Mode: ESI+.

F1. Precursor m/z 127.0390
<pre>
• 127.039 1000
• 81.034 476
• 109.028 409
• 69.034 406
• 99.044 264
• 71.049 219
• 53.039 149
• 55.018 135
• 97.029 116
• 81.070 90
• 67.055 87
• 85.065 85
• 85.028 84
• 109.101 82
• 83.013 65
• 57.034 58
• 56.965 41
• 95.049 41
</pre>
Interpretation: Level 3: related to the [M+H-H2O]+ ion of 3,4-dihydroxyphenylglycol, OCC(O)c1ccc(O)c(O)c1, with -C2H2 (-26.0157 Da). That gives C6H7O3+. The scaffold is a hypothesis. Retention time: 2.7 min.

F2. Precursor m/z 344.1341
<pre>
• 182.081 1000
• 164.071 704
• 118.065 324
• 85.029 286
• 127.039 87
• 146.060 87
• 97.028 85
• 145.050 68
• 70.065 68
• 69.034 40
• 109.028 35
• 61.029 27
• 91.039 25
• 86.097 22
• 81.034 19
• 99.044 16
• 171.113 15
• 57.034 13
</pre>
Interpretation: Fragment formulas: 182.081 C9H12NO3+, 164.071 C9H10NO2+. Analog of 3-[4-[(2S,3R,4S,5S,6R)-3,4,5-trihydroxy-6-(hydroxymethyl)oxan-2-yl]oxyphenyl]prop-2-enoic acid (O=C(O)C=Cc1ccc(OC2OC(CO)C(O)C(O)C2O)cc1); mass difference +17.0265, +H3N. Ion formula C15H22NO8+. Reads as ammonia added, most simply the ammonium adduct of the same compound. Treat the relationship as a lead only. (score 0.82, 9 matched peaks). Retention time: 2.7 min.

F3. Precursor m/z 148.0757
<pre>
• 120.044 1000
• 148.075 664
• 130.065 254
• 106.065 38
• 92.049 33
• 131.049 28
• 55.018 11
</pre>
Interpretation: Assigned ions: 130.065 C9H8N+, 120.044 C7H6NO+. The ion is C9H10NO+. Estimated probability 0.99. Retention time: 2.8 min.
Possible structures for C9H9NO [M+H]+ (probability): 1-(2-aminophenyl)prop-2-en-1-one, C=CC(=O)c1ccccc1N 0.19; something else 0.81

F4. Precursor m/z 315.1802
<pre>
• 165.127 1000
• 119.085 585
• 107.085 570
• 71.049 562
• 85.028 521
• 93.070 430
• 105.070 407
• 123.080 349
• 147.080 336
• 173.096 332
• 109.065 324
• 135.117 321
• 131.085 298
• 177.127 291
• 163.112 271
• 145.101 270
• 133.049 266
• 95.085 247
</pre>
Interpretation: Fragment formulas: 165.127 C11H17O+, 119.085 C9H11+, 107.085 C8H11+. The ion is C16H27O6+. Estimated probability 0.99. Retention time: 2.8 min.

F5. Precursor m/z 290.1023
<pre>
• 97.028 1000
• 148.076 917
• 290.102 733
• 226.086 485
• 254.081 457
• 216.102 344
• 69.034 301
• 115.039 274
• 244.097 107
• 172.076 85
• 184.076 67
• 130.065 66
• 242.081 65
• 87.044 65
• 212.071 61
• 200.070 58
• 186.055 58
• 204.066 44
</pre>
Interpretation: Ion C15H16NO5+, likely [M+H]+ of C15H15NO5; structure open. Estimated probability 0.82. Retention time: 2.8 min.
Possible structures for C15H15NO5 [M+H]+ (probability): O=C1CCN(C(=O)C2CCC(C(=O)O)O2)c2ccccc21 (in silico) 0.14; C#CCOc1cccc(NC(=O)C2CCC(C(=O)O)O2)c1 0.07; O=C(O)CCc1ccccc1N1C(=O)C2CCC(O2)C1=O 0.05; O=C(O)CCc1cccc(N2C(=O)C3CCC(O3)C2=O)c1 0.04; something else 0.70

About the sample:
Source given for the study: environmental samples
MS platform: Q Exactive
Preparation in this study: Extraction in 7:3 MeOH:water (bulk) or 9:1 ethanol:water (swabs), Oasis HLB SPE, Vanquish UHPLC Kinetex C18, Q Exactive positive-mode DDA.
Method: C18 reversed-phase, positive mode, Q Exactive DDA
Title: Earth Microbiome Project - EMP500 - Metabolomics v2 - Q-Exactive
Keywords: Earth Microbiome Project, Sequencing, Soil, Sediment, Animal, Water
